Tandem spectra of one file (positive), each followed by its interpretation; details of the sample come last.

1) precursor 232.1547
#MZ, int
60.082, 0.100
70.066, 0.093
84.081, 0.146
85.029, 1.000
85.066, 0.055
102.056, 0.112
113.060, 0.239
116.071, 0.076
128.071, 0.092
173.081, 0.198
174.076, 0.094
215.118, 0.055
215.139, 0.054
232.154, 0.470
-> acylcarnitine; CAR 4:0; C11H21NO4; [M+H]+. The spectrum gives chain length, not branching or attachment site. Retention time: 207 s.
Annotated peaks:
  m/z 232.154 C11H22NO4+ (precursor)
  m/z 174.076 C7H12NO4+ (loss of C4H10)
  m/z 173.081 C8H13O4+ (loss of C3H9N)
  m/z 128.071 C6H10NO2+ (loss of C5H12O2)
  m/z 116.071 C5H10NO2+ (loss of C6H12O2)
  m/z 113.060 C6H9O2+ (loss of C5H13NO2)
  m/z 102.056 C4H8NO2+ (loss of C7H14O2)
  m/z 85.066 C5H9O+ (loss of C6H13NO3)
  m/z 85.029 C4H5O2+ (loss of C7H17NO2)
  m/z 84.081 C5H10N+ (loss of C6H12O4)
  m/z 70.066 C4H8N+ (loss of C7H14O4)
  m/z 60.082 C3H10N+ (loss of C8H12O4)

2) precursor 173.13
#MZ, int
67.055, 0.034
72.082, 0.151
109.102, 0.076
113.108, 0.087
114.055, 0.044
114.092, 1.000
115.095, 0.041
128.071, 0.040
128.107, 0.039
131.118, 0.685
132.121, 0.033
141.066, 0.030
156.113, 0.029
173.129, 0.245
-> [M+H]+, C8H16N2O2, C(CCNC(C)=O)CNC(C)=O, N-(4-acetamidobutyl)acetamide [level 2]. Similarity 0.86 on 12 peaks. Retention time: 209 s.
Annotated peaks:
  m/z 173.129 C8H17N2O2+ (precursor)
  m/z 131.118 C6H15N2O+ (loss of C2H2O)
  m/z 128.107 C7H14NO+ (loss of CH3NO)
  m/z 114.092 C6H12NO+ from *CCCCNC(C)=O
  m/z 113.108 C6H13N2+ (loss of C2H4O2)
  m/z 72.082 C4H10N+ (loss of C4H7NO2)

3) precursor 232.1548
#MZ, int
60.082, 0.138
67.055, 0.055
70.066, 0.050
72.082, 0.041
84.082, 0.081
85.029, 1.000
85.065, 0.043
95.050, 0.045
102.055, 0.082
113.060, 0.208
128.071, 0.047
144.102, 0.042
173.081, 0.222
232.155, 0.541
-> Level 3: CAR 4:0 | C11H21NO4 | [M+H]+. The spectrum gives chain length, not branching or attachment site. Retention time: 229 s.
Annotated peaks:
  m/z 232.155 C11H22NO4+ (precursor)
  m/z 173.081 C8H13O4+ (loss of C3H9N)
  m/z 144.102 C7H14NO2+ (loss of C4H8O2)
  m/z 128.071 C6H10NO2+ (loss of C5H12O2)
  m/z 113.060 C6H9O2+ (loss of C5H13NO2)
  m/z 102.055 C4H8NO2+ (loss of C7H14O2)
  m/z 95.050 C6H7O+ (loss of C5H15NO3)
  m/z 85.065 C5H9O+ (loss of C6H13NO3)
  m/z 85.029 C4H5O2+ (loss of C7H17NO2)
  m/z 84.082 C5H10N+ (loss of C6H12O4)
  m/z 72.082 C4H10N+ (loss of C7H12O4)
  m/z 70.066 C4H8N+ (loss of C7H14O4)
  m/z 67.055 C5H7+ (loss of C6H15NO4)
  m/z 60.082 C3H10N+ (loss of C8H12O4)

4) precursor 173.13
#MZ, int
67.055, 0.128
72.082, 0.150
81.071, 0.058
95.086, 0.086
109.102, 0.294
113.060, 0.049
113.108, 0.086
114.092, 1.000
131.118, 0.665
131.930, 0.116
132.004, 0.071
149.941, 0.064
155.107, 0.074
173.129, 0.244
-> [M+H]+ of C8H16N2O2. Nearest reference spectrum N-(4-acetamidobutyl)acetamide, C(CCCNC(C)=O)NC(C)=O; the fit is partial, so an isomer is as likely. Retention time: 230 s.
Annotated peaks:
  m/z 173.129 C8H17N2O2+ (precursor)
  m/z 131.118 C6H15N2O+ (loss of C2H2O)
  m/z 114.092 C6H12NO+ (loss of C2H5NO)
  m/z 113.108 C6H13N2+ (loss of C2H4O2)
  m/z 113.060 C6H9O2+ (loss of C2H8N2)
  m/z 81.071 C6H9+ (loss of C2H8N2O2)
  m/z 72.082 C4H10N+ (loss of C4H7NO2)
  m/z 67.055 C5H7+ (loss of C3H10N2O2)

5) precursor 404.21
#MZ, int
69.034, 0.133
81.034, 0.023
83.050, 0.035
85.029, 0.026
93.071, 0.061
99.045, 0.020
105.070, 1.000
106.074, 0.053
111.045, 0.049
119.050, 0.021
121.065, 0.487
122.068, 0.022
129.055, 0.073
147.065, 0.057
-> Prazobind, C23H27N5O3, [M+H-H2O]+, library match (level 2). SMILES COc1cc2nc(N3CCN(C(=O)C4=CC5C=CC4CC5)CC3)nc(N)c2cc1OC. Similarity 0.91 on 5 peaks. Retention time: 2257 s.
Annotated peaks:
  m/z 121.065 C8H9O+
  m/z 105.070 C8H9+ from *C1=CC2C=CC1CC2
  m/z 93.071 C7H9+
  m/z 69.034 C4H5O+

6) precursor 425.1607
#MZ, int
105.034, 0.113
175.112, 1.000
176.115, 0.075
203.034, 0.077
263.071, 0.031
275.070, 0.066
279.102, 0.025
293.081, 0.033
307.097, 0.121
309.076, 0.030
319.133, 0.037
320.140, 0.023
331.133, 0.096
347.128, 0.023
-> C24H24O7, [M+H]+: Butyrolactone I or an isomer (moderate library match). COC(=O)C1(Cc2ccc(O)c(CC=C(C)C)c2)OC(=O)C(=O)C1c1ccc(O)cc1. Retention time: 2295 s.
Annotated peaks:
  m/z 347.128 C22H19O4+ (loss of C2H6O3)
  m/z 319.133 C21H19O3+ (loss of C3H6O4)
  m/z 309.076 C18H13O5+ (loss of C6H12O2)
  m/z 307.097 C19H15O4+ (loss of C5H10O3)
  m/z 293.081 C18H13O4+ (loss of C6H12O3)
  m/z 279.102 C18H15O3+ (loss of C6H10O4)
  m/z 275.070 C18H11O3+ (loss of C6H14O4)
  m/z 263.071 C17H11O3+ (loss of C7H14O4)
  m/z 203.034 C11H7O4+
  m/z 175.112 C12H15O+

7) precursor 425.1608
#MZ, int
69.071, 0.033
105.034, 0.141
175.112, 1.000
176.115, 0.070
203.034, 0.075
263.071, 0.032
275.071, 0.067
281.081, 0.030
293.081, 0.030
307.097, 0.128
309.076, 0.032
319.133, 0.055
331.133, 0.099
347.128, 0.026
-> C24H24O7, seen as [M+H]+. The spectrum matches Butyrolactone I, COC(=O)C1(Cc2ccc(O)c(CC=C(C)C)c2)OC(=O)C(=O)C1c1ccc(O)cc1 (MSI level 2). Retention time: 2317 s.
Annotated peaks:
  m/z 347.128 C22H19O4+ (loss of C2H6O3)
  m/z 331.133 C22H19O3+ (loss of C2H6O4)
  m/z 319.133 C21H19O3+ (loss of C3H6O4)
  m/z 309.076 C18H13O5+ (loss of C6H12O2)
  m/z 307.097 C19H15O4+ (loss of C5H10O3)
  m/z 293.081 C18H13O4+ (loss of C6H12O3)
  m/z 281.081 C17H13O4+ (loss of C7H12O3)
  m/z 275.071 C18H11O3+ (loss of C6H14O4)
  m/z 263.071 C17H11O3+ (loss of C7H14O4)
  m/z 203.034 C11H7O4+
  m/z 175.112 C12H15O+ from *Cc1ccc(O)c(CC=C(C)C)c1
  m/z 69.071 C5H9+ from *CC=C(C)C

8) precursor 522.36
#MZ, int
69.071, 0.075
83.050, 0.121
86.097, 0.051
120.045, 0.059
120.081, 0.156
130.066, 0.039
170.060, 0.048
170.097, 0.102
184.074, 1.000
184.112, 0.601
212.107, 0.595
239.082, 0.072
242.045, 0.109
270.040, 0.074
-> Lipid: LPC 18:1 (C26H52NO7P, [M+H]+). Retention time: 2568 s.
Annotated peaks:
  m/z 212.107 C14H14NO+
  m/z 184.112 C13H14N+
  m/z 184.074 C5H15NO4P+
  m/z 170.097 C12H12N+
  m/z 170.060 C11H8NO+
  m/z 120.081 C8H10N+
  m/z 120.045 C7H6NO+
  m/z 86.097 C5H12N+
  m/z 83.050 C5H7O+
  m/z 69.071 C5H9+

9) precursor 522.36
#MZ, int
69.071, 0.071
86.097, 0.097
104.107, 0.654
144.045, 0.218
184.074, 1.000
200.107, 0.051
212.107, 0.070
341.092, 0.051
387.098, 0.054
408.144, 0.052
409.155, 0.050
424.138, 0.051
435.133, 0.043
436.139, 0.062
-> [M+H]+ of LPC 18:1, C26H52NO7P (rule-based lipid annotation). Double-bond position and branching are not determined. Retention time: 2611 s.
Annotated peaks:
  m/z 212.107 C14H14NO+
  m/z 200.107 C13H14NO+
  m/z 184.074 C5H15NO4P+
  m/z 144.045 C9H6NO+
  m/z 104.107 C5H14NO+
  m/z 86.097 C5H12N+
  m/z 69.071 C5H9+

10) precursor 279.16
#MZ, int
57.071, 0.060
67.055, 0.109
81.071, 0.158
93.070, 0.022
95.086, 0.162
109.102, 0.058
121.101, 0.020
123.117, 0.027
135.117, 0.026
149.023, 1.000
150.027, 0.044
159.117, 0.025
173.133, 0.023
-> Level 3: C16H22O4 | [M+H]+ | Dibutyl phthalate or isomer | CCCCOC(=O)c1ccccc1C(=O)OCCCC. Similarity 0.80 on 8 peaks. Retention time: 2620 s.
Annotated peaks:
  m/z 149.023 C8H5O3+ (loss of C8H18O)
  m/z 135.117 C10H15+ (loss of C6H8O4)
  m/z 123.117 C9H15+ (loss of C7H8O4)
  m/z 121.101 C9H13+ (loss of C7H10O4)
  m/z 109.102 C8H13+ (loss of C8H10O4)
  m/z 95.086 C7H11+ (loss of C9H12O4)
  m/z 81.071 C6H9+ (loss of C10H14O4)
  m/z 67.055 C5H7+
  m/z 57.071 C4H9+

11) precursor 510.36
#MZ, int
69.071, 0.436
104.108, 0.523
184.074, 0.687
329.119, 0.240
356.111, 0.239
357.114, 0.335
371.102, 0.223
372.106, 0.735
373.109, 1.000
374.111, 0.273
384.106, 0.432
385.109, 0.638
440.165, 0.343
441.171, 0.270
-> LPC 17:0, C25H52NO7P, [M+H]+; lysophosphatidylcholine by its class-specific fragments. Branching and the place of the chain on the backbone are not determined. Retention time: 2681 s.
Annotated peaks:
  m/z 184.074 C5H15NO4P+
  m/z 104.108 C5H14NO+
  m/z 69.071 C5H9+

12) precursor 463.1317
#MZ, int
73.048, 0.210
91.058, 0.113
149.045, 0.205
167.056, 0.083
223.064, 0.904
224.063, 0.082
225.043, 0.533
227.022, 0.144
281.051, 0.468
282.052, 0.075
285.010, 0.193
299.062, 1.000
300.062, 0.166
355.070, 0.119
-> C23H25F3N2O5S, [M+H-2H2O]+, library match (level 2). SMILES CC1CN(c2ccc(OC(F)(F)F)cc2)CC(C)N1S(=O)(=O)c1cccc2c1CC(C(=O)O)C2. Retention time: 3239 s.
Annotated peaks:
  m/z 355.070 C19H10F3N2O2+ (loss of C4H12OS)
  m/z 299.062 C16H13NO3S+•
  m/z 91.058 C4H11S+

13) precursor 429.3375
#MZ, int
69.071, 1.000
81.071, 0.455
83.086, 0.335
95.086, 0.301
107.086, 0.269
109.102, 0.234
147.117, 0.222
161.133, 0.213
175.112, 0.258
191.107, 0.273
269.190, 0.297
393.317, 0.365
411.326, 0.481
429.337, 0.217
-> C28H44O3, seen as [M+H]+. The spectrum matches Ergosterol peroxide, CC(C)C(C)C=CC(C)C1CCC2C1(C)CCC1C23C=CC2(CC(O)CCC12C)OO3 (MSI level 2). Retention time: 3806 s.
Annotated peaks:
  m/z 429.337 C28H45O3+ (precursor)
  m/z 411.326 C28H43O2+ (loss of H2O)
  m/z 269.190 C19H25O+ (loss of C9H20O2)
  m/z 191.107 C12H15O2+
  m/z 175.112 C12H15O+
  m/z 161.133 C12H17+
  m/z 147.117 C11H15+
  m/z 109.102 C8H13+
  m/z 107.086 C8H11+
  m/z 95.086 C7H11+
  m/z 83.086 C6H11+
  m/z 81.071 C6H9+
  m/z 69.071 C5H9+

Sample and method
Species: Aspergillus terreus
Acquired on: Q Exactive
Dataset: FAC-MS A terreus
